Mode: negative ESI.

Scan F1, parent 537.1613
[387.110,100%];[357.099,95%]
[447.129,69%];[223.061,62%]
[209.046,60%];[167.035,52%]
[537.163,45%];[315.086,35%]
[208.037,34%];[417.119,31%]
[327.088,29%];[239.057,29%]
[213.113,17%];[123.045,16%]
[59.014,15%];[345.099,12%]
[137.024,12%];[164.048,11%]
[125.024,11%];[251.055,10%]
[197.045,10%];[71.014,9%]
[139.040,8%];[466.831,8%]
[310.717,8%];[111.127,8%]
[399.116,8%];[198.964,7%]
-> C25H29O13-; most likely C25H30O13 as [M-H]-. No structure assigned. Collision energy 27.5.
Peaks:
- 537.163: C25H29O13- precursor
- 417.119: C21H21O9- (loss of C4H8O4)
- 399.116: C14H23O13- (loss of C11H6)
- 387.110: C20H19O8- (loss of C5H10O5)
- 357.099: C19H17O7- (loss of C6H12O6)
- 345.099: C18H17O7- (loss of C7H12O6)
- 327.088: C18H15O6-
- 239.057: C11H11O6-
- 223.061: C11H11O5-
- 209.046: C10H9O5-
- 208.037: C10H8O5-•
- 167.035: C8H7O4-
- 164.048: C9H8O3-•
- 139.040: C7H7O3-
- 137.024: C7H5O3-
- 125.024: C6H5O3-
- 123.045: C7H7O2-
- 71.014: C3H3O2-
- 59.014: C2H3O2-

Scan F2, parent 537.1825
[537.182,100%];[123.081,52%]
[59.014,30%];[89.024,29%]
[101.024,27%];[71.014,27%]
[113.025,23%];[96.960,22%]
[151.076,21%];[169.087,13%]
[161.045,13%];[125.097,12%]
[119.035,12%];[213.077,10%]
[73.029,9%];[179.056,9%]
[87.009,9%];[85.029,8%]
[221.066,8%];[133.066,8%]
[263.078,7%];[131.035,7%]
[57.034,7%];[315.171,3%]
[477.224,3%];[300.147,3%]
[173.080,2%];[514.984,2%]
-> C22H33O15-; most likely C22H34O15 as [M-H]-. No structure assigned. Collision energy 27.5.
Peaks:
- 537.182: C22H33O15- precursor
- 263.078: C10H15O8-
- 221.066: C8H13O7-
- 213.077: C10H13O5-
- 179.056: C6H11O6-
- 169.087: C9H13O3-
- 161.045: C6H9O5-
- 151.076: C9H11O2-
- 133.066: C9H9O-
- 131.035: C5H7O4-
- 125.097: C8H13O-
- 123.081: C8H11O-
- 119.035: C4H7O4-
- 113.025: C5H5O3-
- 101.024: C4H5O3-
- 89.024: C3H5O3-
- 87.009: C3H3O3-
- 85.029: C4H5O2-
- 73.029: C3H5O2-
- 71.014: C3H3O2-
- 59.014: C2H3O2-
- 57.034: C3H5O-

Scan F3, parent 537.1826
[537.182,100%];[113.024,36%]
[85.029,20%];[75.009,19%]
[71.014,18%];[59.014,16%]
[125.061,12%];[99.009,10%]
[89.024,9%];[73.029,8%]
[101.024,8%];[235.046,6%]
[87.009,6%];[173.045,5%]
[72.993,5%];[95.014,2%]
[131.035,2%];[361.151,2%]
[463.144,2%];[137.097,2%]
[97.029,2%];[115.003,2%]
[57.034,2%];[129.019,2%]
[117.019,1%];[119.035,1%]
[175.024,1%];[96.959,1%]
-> The ion is C22H33O15-. Collision energy 27.5.
Peaks:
- 537.182: C22H33O15- precursor
- 361.151: C16H25O9- (loss of C6H8O6)
- 235.046: C8H11O8-
- 173.045: C7H9O5-
- 137.097: C9H13O-
- 131.035: C5H7O4-
- 129.019: C5H5O4-
- 125.061: C7H9O2-
- 119.035: C4H7O4-
- 117.019: C4H5O4-
- 115.003: C4H3O4-
- 113.024: C5H5O3-
- 101.024: C4H5O3-
- 99.009: C4H3O3-
- 97.029: C5H5O2-
- 95.014: C5H3O2-
- 89.024: C3H5O3-
- 87.009: C3H3O3-
- 85.029: C4H5O2-
- 75.009: C2H3O3-
- 73.029: C3H5O2-
- 72.993: C2HO3-
- 71.014: C3H3O2-
- 59.014: C2H3O2-
- 57.034: C3H5O-

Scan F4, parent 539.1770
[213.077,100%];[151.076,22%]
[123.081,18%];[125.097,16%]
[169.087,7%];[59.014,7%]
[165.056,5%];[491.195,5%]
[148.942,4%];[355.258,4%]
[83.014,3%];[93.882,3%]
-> The ion is C25H31O13-. Collision energy 27.5.
Peaks:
- 213.077: C10H13O5-
- 169.087: C9H13O3-
- 165.056: C9H9O3-
- 151.076: C9H11O2-
- 125.097: C8H13O-
- 123.081: C8H11O-
- 59.014: C2H3O2-

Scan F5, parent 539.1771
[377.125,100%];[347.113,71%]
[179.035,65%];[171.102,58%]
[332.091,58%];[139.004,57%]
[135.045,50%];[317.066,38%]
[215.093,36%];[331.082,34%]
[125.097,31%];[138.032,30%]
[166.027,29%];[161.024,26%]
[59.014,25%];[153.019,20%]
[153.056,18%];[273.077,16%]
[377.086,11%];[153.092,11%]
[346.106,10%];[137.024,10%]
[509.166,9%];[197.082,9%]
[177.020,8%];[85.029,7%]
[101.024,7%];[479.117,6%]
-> C25H31O13-; most likely C25H32O13 as [M-H]-. No structure assigned. Collision energy 27.5.
Peaks:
- 509.166: C24H29O12- (loss of CH2O)
- 377.125: C19H21O8- (loss of C6H10O5)
- 347.113: C18H19O7- (loss of C7H12O6)
- 346.106: C18H18O7-•
- 332.091: C17H16O7-•
- 331.082: C17H15O7-
- 273.077: C15H13O5-
- 215.093: C10H15O5-
- 197.082: C10H13O4-
- 179.035: C9H7O4-
- 177.020: C9H5O4-
- 171.102: C9H15O3-
- 166.027: C8H6O4-•
- 161.024: C9H5O3-
- 153.092: C9H13O2-
- 153.056: C8H9O3-
- 153.019: C7H5O4-
- 138.032: C7H6O3-•
- 137.024: C7H5O3-
- 135.045: C8H7O2-
- 125.097: C8H13O-
- 101.024: C4H5O3-
- 85.029: C4H5O2-
- 59.014: C2H3O2-

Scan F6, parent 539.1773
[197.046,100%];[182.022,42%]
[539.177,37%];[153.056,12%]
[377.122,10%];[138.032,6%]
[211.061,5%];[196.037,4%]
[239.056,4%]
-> C25H31O13-; most likely C25H32O13 as [M-H]-. No structure assigned. Likely class: Tannins. Collision energy 27.5.
Possible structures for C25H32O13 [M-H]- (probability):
- COc1cc(CC(CO)OC2OC(COC(=O)c3cc(OC)c(O)c(OC)c3)C(O)C(O)C2O)ccc1O (in silico) 17%
- none of these 83%
Peaks:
- 539.177: C25H31O13- precursor
- 211.061: C10H11O5-
- 197.046: C9H9O5-
- 182.022: C8H6O5-•
- 153.056: C8H9O3-

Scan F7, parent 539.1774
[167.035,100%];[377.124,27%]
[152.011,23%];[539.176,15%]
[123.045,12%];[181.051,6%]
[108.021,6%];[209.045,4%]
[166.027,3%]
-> C25H31O13-; most likely C25H32O13 as [M-H]-. No structure assigned. Likely class: Tannins. Collision energy 27.5.
Peaks:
- 539.176: C25H31O13- precursor
- 377.124: C19H21O8- (loss of C6H10O5)
- 209.045: C10H9O5-
- 181.051: C9H9O4-
- 167.035: C8H7O4-
- 152.011: C7H4O4-•
- 123.045: C7H7O2-

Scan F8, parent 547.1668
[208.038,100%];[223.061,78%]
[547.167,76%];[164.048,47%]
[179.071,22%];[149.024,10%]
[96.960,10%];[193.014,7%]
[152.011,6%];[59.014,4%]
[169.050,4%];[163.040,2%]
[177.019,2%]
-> C23H31O15-; most likely C23H32O15 as [M-H]-. No structure assigned. Likely class: Organooxygen compounds. Collision energy 27.5.
Peaks:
- 547.167: C23H31O15- precursor
- 223.061: C11H11O5-
- 208.038: C10H8O5-•
- 193.014: C9H5O5-
- 179.071: C10H11O3-
- 164.048: C9H8O3-•
- 149.024: C8H5O3-

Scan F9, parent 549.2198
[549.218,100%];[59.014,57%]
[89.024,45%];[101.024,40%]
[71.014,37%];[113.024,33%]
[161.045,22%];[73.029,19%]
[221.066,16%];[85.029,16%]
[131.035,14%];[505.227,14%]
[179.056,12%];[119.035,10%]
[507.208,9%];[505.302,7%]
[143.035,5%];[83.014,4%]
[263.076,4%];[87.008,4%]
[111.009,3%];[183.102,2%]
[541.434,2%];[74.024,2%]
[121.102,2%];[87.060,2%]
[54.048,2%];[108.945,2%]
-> C24H37O14-; most likely C24H38O14 as [M-H]-. No structure assigned. Likely class: Fatty Acyls. Collision energy 27.5.
Possible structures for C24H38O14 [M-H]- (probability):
- O=C(O)CC1CCC(=O)C1CC=CCCOC1OC(CO)C(O)C(O)C1OC1OC(CO)C(O)C(O)C1O (in silico) 10%
- CC=CC(CC1C(=O)CCC1CC(=O)O)OC1OC(CO)C(OC2OC(CO)C(O)C(O)C2O)C(O)C1O 5%
- none of these 85%
Peaks:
- 549.218: C24H37O14- precursor
- 507.208: C22H35O13- (loss of C2H2O)
- 221.066: C8H13O7-
- 183.102: C10H15O3-
- 179.056: C6H11O6-
- 161.045: C6H9O5-
- 143.035: C6H7O4-
- 131.035: C5H7O4-
- 119.035: C4H7O4-
- 113.024: C5H5O3-
- 111.009: C5H3O3-
- 101.024: C4H5O3-
- 89.024: C3H5O3-
- 87.008: C3H3O3-
- 85.029: C4H5O2-
- 83.014: C4H3O2-
- 73.029: C3H5O2-
- 71.014: C3H3O2-
- 59.014: C2H3O2-

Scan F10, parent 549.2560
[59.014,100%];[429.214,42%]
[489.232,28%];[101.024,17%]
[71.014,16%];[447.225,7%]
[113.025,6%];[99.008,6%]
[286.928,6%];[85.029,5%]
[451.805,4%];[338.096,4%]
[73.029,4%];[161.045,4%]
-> The ion is C25H41O13-. Collision energy 27.5.
Peaks:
- 447.225: C21H35O10- (loss of C4H6O3)
- 429.214: C21H33O9- (loss of C4H8O4)
- 113.025: C5H5O3-
- 101.024: C4H5O3-
- 99.008: C4H3O3-
- 85.029: C4H5O2-
- 71.014: C3H3O2-
- 59.014: C2H3O2-

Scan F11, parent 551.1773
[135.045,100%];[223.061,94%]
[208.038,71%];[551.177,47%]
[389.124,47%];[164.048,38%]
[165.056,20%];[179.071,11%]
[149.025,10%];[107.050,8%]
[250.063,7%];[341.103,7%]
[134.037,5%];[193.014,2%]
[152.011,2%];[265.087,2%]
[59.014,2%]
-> C26H31O13-; most likely C26H32O13 as [M-H]-. No structure assigned. Collision energy 27.5.
Peaks:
- 551.177: C26H31O13- precursor
- 389.124: C20H21O8- (loss of C6H10O5)
- 341.103: C19H17O6-
- 223.061: C11H11O5-
- 208.038: C10H8O5-•
- 179.071: C10H11O3-
- 165.056: C9H9O3-
- 164.048: C9H8O3-•
- 149.025: C8H5O3-
- 135.045: C8H7O2-
- 107.050: C7H7O-

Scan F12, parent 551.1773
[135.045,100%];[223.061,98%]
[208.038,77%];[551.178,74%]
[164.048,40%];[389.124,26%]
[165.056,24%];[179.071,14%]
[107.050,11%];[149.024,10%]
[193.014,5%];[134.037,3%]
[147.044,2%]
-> C26H31O13-; most likely C26H32O13 as [M-H]-. No structure assigned. Collision energy 27.5.
Peaks:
- 551.178: C26H31O13- precursor
- 389.124: C20H21O8- (loss of C6H10O5)
- 223.061: C11H11O5-
- 208.038: C10H8O5-•
- 193.014: C9H5O5-
- 179.071: C10H11O3-
- 165.056: C9H9O3-
- 164.048: C9H8O3-•
- 149.024: C8H5O3-
- 135.045: C8H7O2-
- 107.050: C7H7O-

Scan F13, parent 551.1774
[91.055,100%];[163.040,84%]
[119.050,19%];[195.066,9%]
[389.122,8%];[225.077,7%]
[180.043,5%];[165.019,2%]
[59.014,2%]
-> The ion is C26H31O13-. Collision energy 27.5.
Possible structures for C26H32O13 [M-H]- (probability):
- 6-O-trans-p-Coumaroylshanzhiside methyl ester, COC(=O)C1=COC(OC2OC(CO)C(O)C(O)C2O)C2C1C(OC(=O)C=Cc1ccc(O)cc1)CC2(C)O 20%
- COC(=O)C1=COC(OC2OC(OC)C(O)C(O)C2O)C2C(C)C(O)C(OC(=O)C=Cc3ccc(O)cc3)C12 4%
- none of these 76%
Peaks:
- 225.077: C11H13O5-
- 195.066: C10H11O4-
- 163.040: C9H7O3-
- 119.050: C8H7O-
- 91.055: C7H7-

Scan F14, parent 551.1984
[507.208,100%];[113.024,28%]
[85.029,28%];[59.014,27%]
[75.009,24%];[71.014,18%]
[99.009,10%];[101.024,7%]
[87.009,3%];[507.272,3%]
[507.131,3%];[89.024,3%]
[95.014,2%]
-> C23H35O15-; most likely C23H36O15 as [M-H]-. No structure assigned. Collision energy 27.5.
Peaks:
- 507.208: C22H35O13- (loss of CO2)
- 113.024: C5H5O3-
- 101.024: C4H5O3-
- 99.009: C4H3O3-
- 85.029: C4H5O2-
- 75.009: C2H3O3-
- 71.014: C3H3O2-
- 59.014: C2H3O2-

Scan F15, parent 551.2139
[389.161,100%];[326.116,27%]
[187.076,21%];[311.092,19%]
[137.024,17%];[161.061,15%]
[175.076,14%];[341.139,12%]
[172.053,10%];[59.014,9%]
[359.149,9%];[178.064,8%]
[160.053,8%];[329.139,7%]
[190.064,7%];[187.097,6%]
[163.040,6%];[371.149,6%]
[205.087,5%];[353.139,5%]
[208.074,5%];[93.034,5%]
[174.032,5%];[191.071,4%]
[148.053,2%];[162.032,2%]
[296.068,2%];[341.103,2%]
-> C27H35O12-; most likely C27H36O12 as [M-H]-. No structure assigned. Collision energy 27.5.
Peaks:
- 389.161: C21H25O7- (loss of C6H10O5)
- 341.139: C20H21O5-
- 329.139: C19H21O5-
- 326.116: C19H18O5-•
- 311.092: C18H15O5-
- 205.087: C12H13O3-
- 191.071: C11H11O3-
- 187.076: C12H11O2-
- 175.076: C11H11O2-
- 163.040: C9H7O3-
- 161.061: C10H9O2-
- 137.024: C7H5O3-
- 93.034: C6H5O-
- 59.014: C2H3O2-

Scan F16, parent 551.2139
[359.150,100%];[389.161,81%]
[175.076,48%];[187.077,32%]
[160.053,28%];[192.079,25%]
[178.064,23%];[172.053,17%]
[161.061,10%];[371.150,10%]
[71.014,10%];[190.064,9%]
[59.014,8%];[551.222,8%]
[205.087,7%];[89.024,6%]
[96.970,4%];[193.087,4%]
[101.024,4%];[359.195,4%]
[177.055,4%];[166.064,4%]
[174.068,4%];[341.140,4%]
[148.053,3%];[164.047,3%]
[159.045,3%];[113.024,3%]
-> C27H35O12-; most likely C27H36O12 as [M-H]-. No structure assigned. Collision energy 27.5.
Peaks:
- 389.161: C21H25O7- (loss of C6H10O5)
- 371.150: C21H23O6- (loss of C6H12O6)
- 359.150: C20H23O6- (loss of C7H12O6)
- 205.087: C12H13O3-
- 193.087: C11H13O3-
- 192.079: C11H12O3-•
- 187.077: C12H11O2-
- 178.064: C10H10O3-•
- 175.076: C11H11O2-
- 172.053: C11H8O2-•
- 161.061: C10H9O2-
- 160.053: C10H8O2-•
- 101.024: C4H5O3-
- 89.024: C3H5O3-
- 71.014: C3H3O2-
- 59.014: C2H3O2-

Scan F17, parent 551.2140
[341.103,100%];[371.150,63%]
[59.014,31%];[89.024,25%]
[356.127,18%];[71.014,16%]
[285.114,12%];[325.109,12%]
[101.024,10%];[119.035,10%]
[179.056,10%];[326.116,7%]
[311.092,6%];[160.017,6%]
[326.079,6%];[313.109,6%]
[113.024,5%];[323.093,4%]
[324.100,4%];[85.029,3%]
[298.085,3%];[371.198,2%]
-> C27H35O12-; most likely C27H36O12 as [M-H]-. No structure assigned. Collision energy 27.5.
Peaks:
- 371.150: C21H23O6- (loss of C6H12O6)
- 356.127: C20H20O6-•
- 341.103: C19H17O6-
- 325.109: C19H17O5-
- 313.109: C18H17O5-
- 311.092: C18H15O5-
- 285.114: C17H17O4-
- 179.056: C6H11O6-
- 119.035: C4H7O4-
- 113.024: C5H5O3-
- 101.024: C4H5O3-
- 89.024: C3H5O3-
- 71.014: C3H3O2-
- 59.014: C2H3O2-

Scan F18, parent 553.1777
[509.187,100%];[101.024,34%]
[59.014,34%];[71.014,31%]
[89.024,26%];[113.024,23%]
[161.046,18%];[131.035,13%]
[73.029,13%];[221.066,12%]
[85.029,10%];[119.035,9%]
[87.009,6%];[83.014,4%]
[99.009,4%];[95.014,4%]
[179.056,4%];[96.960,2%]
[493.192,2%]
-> The ion is C22H33O16-. Collision energy 27.5.
Peaks:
- 509.187: C21H33O14- (loss of CO2)
- 221.066: C8H13O7-
- 161.046: C6H9O5-
- 131.035: C5H7O4-
- 119.035: C4H7O4-
- 113.024: C5H5O3-
- 101.024: C4H5O3-
- 89.024: C3H5O3-
- 87.009: C3H3O3-
- 85.029: C4H5O2-
- 73.029: C3H5O2-
- 71.014: C3H3O2-
- 59.014: C2H3O2-

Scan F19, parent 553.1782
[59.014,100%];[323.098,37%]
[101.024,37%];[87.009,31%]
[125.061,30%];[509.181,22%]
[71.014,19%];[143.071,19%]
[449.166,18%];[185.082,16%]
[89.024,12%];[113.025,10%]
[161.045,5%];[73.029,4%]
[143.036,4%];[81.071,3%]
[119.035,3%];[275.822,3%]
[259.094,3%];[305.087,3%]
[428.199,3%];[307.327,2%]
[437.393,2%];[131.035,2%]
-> Ion formula probably C22H33O16-. Collision energy 27.5.
Peaks:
- 449.166: C19H29O12- (loss of C3H4O4)
- 323.098: C12H19O10-
- 185.082: C9H13O4-
- 161.045: C6H9O5-
- 143.071: C7H11O3-
- 125.061: C7H9O2-
- 113.025: C5H5O3-
- 101.024: C4H5O3-
- 89.024: C3H5O3-
- 87.009: C3H3O3-
- 71.014: C3H3O2-
- 59.014: C2H3O2-

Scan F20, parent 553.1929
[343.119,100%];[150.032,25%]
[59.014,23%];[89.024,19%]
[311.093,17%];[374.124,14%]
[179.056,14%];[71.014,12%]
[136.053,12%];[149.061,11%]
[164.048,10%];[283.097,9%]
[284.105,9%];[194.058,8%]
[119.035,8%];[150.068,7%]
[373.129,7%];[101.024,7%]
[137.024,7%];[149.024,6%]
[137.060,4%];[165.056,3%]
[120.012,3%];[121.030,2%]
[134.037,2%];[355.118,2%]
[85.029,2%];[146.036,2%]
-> C26H33O13-; most likely C26H34O13 as [M-H]-. No structure assigned. Collision energy 27.5.
Possible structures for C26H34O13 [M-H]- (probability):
- COc1cc(C(OC2OC(CO)C(O)C(O)C2O)C(CO)Oc2ccc(CCC(=O)O)cc2OC)ccc1O (in silico) 19%
- none of these 81%
Peaks:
- 374.124: C16H22O10-•
- 343.119: C19H19O6-
- 311.093: C18H15O5-
- 179.056: C6H11O6-
- 150.032: C8H6O3-•
- 149.061: C9H9O2-
- 149.024: C8H5O3-
- 137.024: C7H5O3-
- 136.053: C8H8O2-•
- 119.035: C4H7O4-
- 101.024: C4H5O3-
- 89.024: C3H5O3-
- 71.014: C3H3O2-
- 59.014: C2H3O2-

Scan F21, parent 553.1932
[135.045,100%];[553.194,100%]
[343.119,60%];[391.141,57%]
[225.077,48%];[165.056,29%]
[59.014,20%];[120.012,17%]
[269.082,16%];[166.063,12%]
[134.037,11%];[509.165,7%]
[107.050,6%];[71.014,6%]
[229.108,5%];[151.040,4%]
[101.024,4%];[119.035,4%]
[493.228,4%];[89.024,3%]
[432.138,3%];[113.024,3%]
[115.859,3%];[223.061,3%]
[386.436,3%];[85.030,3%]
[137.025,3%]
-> C26H33O13-; most likely C26H34O13 as [M-H]-. No structure assigned. Collision energy 27.5.
Peaks:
- 553.194: C26H33O13- precursor
- 391.141: C20H23O8- (loss of C6H10O5)
- 343.119: C19H19O6-
- 269.082: C16H13O4-
- 229.108: C11H17O5-
- 225.077: C11H13O5-
- 166.063: C9H10O3-•
- 165.056: C9H9O3-
- 151.040: C8H7O3-
- 135.045: C8H7O2-
- 134.037: C8H6O2-•
- 119.035: C4H7O4-
- 107.050: C7H7O-
- 101.024: C4H5O3-
- 71.014: C3H3O2-
- 59.014: C2H3O2-

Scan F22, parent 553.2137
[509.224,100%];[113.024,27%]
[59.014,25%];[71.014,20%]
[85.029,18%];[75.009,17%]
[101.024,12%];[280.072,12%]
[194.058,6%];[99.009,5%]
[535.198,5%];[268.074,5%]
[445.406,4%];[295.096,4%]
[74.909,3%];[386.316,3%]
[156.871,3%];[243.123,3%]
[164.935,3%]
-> C23H37O15-; most likely C23H38O15 as [M-H]-. No structure assigned. Collision energy 27.5.
Peaks:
- 509.224: C22H37O13- (loss of CO2)
- 113.024: C5H5O3-
- 101.024: C4H5O3-
- 99.009: C4H3O3-
- 85.029: C4H5O2-
- 75.009: C2H3O3-
- 71.014: C3H3O2-
- 59.014: C2H3O2-

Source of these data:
Species named by the depositors: Selaginella moellendorffii
Instrument: Q Exactive
Project: Reference metabolome of Selaginella moellendorffii, several tissues, redundant spectra removed
